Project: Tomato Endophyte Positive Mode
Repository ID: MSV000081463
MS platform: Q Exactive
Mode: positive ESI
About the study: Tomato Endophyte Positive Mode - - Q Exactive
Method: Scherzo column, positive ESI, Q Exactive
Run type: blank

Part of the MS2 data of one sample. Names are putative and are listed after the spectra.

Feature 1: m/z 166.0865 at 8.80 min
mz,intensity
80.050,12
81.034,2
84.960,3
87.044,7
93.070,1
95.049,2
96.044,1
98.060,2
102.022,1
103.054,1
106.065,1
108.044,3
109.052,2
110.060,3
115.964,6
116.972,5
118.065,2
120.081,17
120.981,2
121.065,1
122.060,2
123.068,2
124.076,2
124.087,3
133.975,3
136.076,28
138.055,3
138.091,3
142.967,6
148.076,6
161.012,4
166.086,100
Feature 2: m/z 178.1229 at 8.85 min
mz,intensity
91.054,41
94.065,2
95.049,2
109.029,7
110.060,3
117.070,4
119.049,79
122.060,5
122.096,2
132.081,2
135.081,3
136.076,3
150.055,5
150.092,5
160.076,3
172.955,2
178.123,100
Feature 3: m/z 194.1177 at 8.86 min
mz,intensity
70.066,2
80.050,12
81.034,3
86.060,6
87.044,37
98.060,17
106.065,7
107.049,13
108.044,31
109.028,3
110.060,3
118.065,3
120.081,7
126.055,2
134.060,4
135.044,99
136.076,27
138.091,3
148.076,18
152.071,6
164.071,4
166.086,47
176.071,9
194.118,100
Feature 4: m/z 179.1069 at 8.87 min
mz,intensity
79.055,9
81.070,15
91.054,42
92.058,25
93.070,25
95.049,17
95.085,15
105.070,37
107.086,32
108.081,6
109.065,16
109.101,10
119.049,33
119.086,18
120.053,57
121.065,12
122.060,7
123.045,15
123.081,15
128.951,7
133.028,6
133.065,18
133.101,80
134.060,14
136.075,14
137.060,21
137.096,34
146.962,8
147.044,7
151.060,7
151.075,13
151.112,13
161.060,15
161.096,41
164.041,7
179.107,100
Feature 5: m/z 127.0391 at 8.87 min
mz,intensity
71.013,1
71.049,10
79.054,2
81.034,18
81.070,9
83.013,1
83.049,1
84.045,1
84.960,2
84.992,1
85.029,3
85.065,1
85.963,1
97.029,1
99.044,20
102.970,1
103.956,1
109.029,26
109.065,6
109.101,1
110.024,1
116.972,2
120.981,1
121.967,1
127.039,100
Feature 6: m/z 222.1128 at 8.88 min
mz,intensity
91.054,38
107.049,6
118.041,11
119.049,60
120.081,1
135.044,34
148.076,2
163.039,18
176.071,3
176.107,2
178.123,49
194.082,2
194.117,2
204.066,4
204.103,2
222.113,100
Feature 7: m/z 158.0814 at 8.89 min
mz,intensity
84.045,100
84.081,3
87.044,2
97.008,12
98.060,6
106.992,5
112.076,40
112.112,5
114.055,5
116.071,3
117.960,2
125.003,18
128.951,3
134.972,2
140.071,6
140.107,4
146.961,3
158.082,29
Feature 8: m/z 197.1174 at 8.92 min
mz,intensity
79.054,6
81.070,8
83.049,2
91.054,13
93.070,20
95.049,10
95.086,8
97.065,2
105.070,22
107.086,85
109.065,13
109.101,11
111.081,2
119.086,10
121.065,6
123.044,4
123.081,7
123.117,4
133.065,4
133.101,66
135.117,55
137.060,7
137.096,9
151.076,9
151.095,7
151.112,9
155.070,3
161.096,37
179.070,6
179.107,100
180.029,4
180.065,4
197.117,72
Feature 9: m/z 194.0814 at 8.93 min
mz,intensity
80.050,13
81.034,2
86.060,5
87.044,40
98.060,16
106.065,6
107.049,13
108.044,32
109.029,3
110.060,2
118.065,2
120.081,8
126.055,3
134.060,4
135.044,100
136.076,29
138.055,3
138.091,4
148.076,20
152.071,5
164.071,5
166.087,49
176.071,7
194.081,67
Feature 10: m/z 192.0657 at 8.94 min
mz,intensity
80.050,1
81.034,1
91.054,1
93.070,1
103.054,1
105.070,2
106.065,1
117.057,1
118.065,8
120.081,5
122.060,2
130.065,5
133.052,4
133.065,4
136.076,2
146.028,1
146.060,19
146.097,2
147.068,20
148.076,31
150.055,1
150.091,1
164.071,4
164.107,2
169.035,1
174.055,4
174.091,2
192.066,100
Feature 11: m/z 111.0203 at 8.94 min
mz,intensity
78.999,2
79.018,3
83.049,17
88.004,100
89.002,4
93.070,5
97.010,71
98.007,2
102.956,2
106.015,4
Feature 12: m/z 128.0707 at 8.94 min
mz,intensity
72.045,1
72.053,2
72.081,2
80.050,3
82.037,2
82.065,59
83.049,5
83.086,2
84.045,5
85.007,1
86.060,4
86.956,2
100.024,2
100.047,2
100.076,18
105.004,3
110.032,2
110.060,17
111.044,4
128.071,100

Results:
1 (166.0865): Composition C9H12NO2+; not identified further.
Assigned peaks: 80.050 C5H6N+ (loss of C4H6O2) | 81.034 C5H5O+ (loss of C4H7NO) | 87.044 C4H7O2+ (loss of C5H5N) | 95.049 C6H7O+ (loss of C3H5NO) | 98.060 C5H8NO+ (loss of C4H4O) | 103.054 C8H7+ (loss of CH5NO2) | 108.044 C6H6NO+ (loss of C3H6O) | 110.060 C6H8NO+ (loss of C3H4O) | 118.065 C8H8N+ (loss of CH4O2) | 120.081 C8H10N+ (loss of CH2O2) | 122.060 C7H8NO+ (loss of C2H4O) | 124.076 C7H10NO+ (loss of C2H2O) | 136.076 C8H10NO+ (loss of CH2O) | 138.055 C7H8NO2+ (loss of C2H4) | 138.091 C8H12NO+ (loss of CO) | 148.076 C9H10NO+ (loss of H2O) | 166.086 precursor
2 (178.1229): Composition C11H16NO+; not identified further.
Assigned peaks: 91.054 C7H7+ (loss of C4H9NO) | 117.070 C9H9+ (loss of C2H7NO) | 119.049 C8H7O+ (loss of C3H9N) | 122.060 C7H8NO+ (loss of C4H8) | 150.092 C9H12NO+ (loss of C2H4) | 178.123 precursor
3 (194.1177): Composition C11H16NO2+; not identified further.
Assigned peaks: 80.050 C5H6N+ | 86.060 C4H8NO+ | 87.044 C4H7O2+ | 98.060 C5H8NO+ (loss of C6H8O) | 106.065 C7H8N+ (loss of C4H8O2) | 107.049 C7H7O+ (loss of C4H9NO) | 108.044 C6H6NO+ (loss of C5H10O) | 120.081 C8H10N+ (loss of C3H6O2) | 134.060 C8H8NO+ (loss of C3H8O) | 135.044 C8H7O2+ (loss of C3H9N) | 136.076 C8H10NO+ (loss of C3H6O) | 148.076 C9H10NO+ (loss of C2H6O) | 152.071 C8H10NO2+ (loss of C3H6) | 164.071 C9H10NO2+ (loss of C2H6) | 166.086 C9H12NO2+ (loss of C2H4) | 194.118 precursor
4 (179.1069): Composition C11H15O2+; not identified further.
Structure candidates for C11H16O3 [M+H-H2O]+, most likely first: Loliolide, CC1(C)CC(O)CC2(C)OC(=O)C=C12: 0.11 | not listed: 0.89
Assigned peaks: 79.055 C6H7+ | 81.070 C6H9+ (loss of C5H6O2) | 91.054 C7H7+ (loss of C4H8O2) | 93.070 C7H9+ (loss of C4H6O2) | 95.049 C6H7O+ (loss of C5H8O) | 95.085 C7H11+ (loss of C4H4O2) | 105.070 C8H9+ (loss of C3H6O2) | 107.086 C8H11+ (loss of C3H4O2) | 109.065 C7H9O+ (loss of C4H6O) | 109.101 C8H13+ (loss of C3H2O2) | 119.049 C8H7O+ (loss of C3H8O) | 119.086 C9H11+ (loss of C2H4O2) | 121.065 C8H9O+ (loss of C3H6O) | 123.045 C7H7O2+ (loss of C4H8) | 123.081 C8H11O+ (loss of C3H4O) | 133.065 C9H9O+ (loss of C2H6O) | 133.101 C10H13+ (loss of CH2O2) | 137.060 C8H9O2+ (loss of C3H6) | 137.096 C9H13O+ (loss of C2H2O) | 151.075 C9H11O2+ (loss of C2H4) | 151.112 C10H15O+ (loss of CO) | 161.096 C11H13O+ (loss of H2O) | 179.107 precursor
5 (127.0391): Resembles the [M+H-H2O]+ spectrum of 3,4-dihydroxyphenylglycol (OCC(O)c1ccc(O)c(O)c1, m/z 153.0546); the precursor differs by -C2H2. (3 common, 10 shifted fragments) Ion formula C6H7O3+. The scaffold is a hypothesis.
Assigned peaks: 71.049 C4H7O+ (loss of C2O2) | 81.034 C5H5O+ (loss of CH2O2) | 83.013 C4H3O2+ (loss of C2H4O) | 83.049 C5H7O+ (loss of CO2) | 85.029 C4H5O2+ (loss of C2H2O) | 97.029 C5H5O2+ (loss of CH2O) | 99.044 C5H7O2+ (loss of CO) | 109.029 C6H5O2+ (loss of H2O) | 127.039 precursor
6 (222.1128): Composition C12H16NO3+; not identified further.
Assigned peaks: 91.054 C7H7+ | 107.049 C7H7O+ | 118.041 C8H6O+• | 119.049 C8H7O+ | 135.044 C8H7O2+ (loss of C4H9NO) | 163.039 C9H7O3+ (loss of C3H9N) | 176.071 C10H10NO2+ (loss of C2H6O) | 178.123 C11H16NO+ (loss of CO2) | 222.113 precursor
7 (158.0814): Composition C7H12NO3+; not identified further.
Assigned peaks: 84.045 C4H6NO+ (loss of C3H6O2) | 98.060 C5H8NO+ (loss of C2H4O2) | 112.076 C6H10NO+ (loss of CH2O2) | 114.055 C5H8NO2+ (loss of C2H4O) | 140.071 C7H10NO2+ (loss of H2O) | 158.082 precursor
8 (197.1174): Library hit: Loliolide; C11H16O3; [M+H]+; CC1(C)CC(O)CC2(C)OC(=O)C=C12. Belongs to Organoheterocyclic compounds / Benzofurans.
Assigned peaks: 79.054 C6H7+ | 81.070 C6H9+ | 83.049 C5H7O+ | 91.054 C7H7+ | 93.070 C7H9+ | 95.049 C6H7O+ | 95.086 C7H11+ | 105.070 C8H9+ (loss of C3H8O3) | 107.086 C8H11+ (loss of C3H6O3) | 109.065 C7H9O+ (loss of C4H8O2) | 109.101 C8H13+ (loss of C3H4O3) | 119.086 C9H11+ (loss of C2H6O3) | 121.065 C8H9O+ (loss of C3H8O2) | 123.044 C7H7O2+ (loss of C4H10O) | 123.081 C8H11O+ (loss of C3H6O2) | 123.117 C9H15+ (loss of C2H2O3) | 133.101 C10H13+ (loss of CH2O2 + H2O) | 135.117 C10H15+ (loss of CH2O3) | 137.060 C8H9O2+ (loss of C3H8O) | 137.096 C9H13O+ (loss of C2H4O2) | 151.076 C9H11O2+ (loss of C2H6O) | 151.112 C10H15O+ (loss of CH2O2) | 161.096 C11H13O+ (loss of 2 H2O) | 179.107 C11H15O2+ (loss of H2O) | 197.117 precursor
9 (194.0814): Composition C10H12NO3+; not identified further.
Assigned peaks: 80.050 C5H6N+ | 86.060 C4H8NO+ | 87.044 C4H7O2+ | 98.060 C5H8NO+ (loss of C5H4O2) | 106.065 C7H8N+ (loss of C3H4O3) | 107.049 C7H7O+ (loss of C3H5NO2) | 108.044 C6H6NO+ (loss of C4H6O2) | 120.081 C8H10N+ (loss of C2H2O3) | 134.060 C8H8NO+ (loss of C2H4O2) | 135.044 C8H7O2+ (loss of C2H5NO) | 136.076 C8H10NO+ (loss of C2H2O2) | 148.076 C9H10NO+ (loss of CH2O2) | 152.071 C8H10NO2+ (loss of C2H2O) | 164.071 C9H10NO2+ (loss of CH2O) | 166.087 C9H12NO2+ (loss of CO) | 176.071 C10H10NO2+ (loss of H2O) | 194.081 precursor
10 (192.0657): Composition C10H10NO3+; not identified further.
Assigned peaks: 80.050 C5H6N+ | 103.054 C8H7+ (loss of C2H3NO3) | 105.070 C8H9+ (loss of C2HNO3) | 106.065 C7H8N+ (loss of C3H2O3) | 118.065 C8H8N+ (loss of C2H2O3) | 120.081 C8H10N+ (loss of C2O3) | 122.060 C7H8NO+ (loss of C3H2O2) | 130.065 C9H8N+ (loss of CH2O3) | 133.052 C8H7NO+• | 133.065 C9H9O+ (loss of CHNO2) | 136.076 C8H10NO+ (loss of C2O2) | 146.060 C9H8NO+ (loss of CH2O2) | 147.068 C9H9NO+• | 148.076 C9H10NO+ (loss of CO2) | 150.055 C8H8NO2+ (loss of C2H2O) | 164.071 C9H10NO2+ (loss of CO) | 174.055 C10H8NO2+ (loss of H2O) | 192.066 precursor
11 (111.0203): Unassigned.
12 (128.0707): Composition C6H10NO2+; not identified further.
Assigned peaks: 80.050 C5H6N+ (loss of CH4O2) | 82.065 C5H8N+ (loss of CH2O2) | 83.049 C5H7O+ (loss of CH3NO) | 84.045 C4H6NO+ (loss of C2H4O) | 86.060 C4H8NO+ (loss of C2H2O) | 100.076 C5H10NO+ (loss of CO) | 110.060 C6H8NO+ (loss of H2O) | 111.044 C6H7O2+ (loss of NH3) | 128.071 precursor
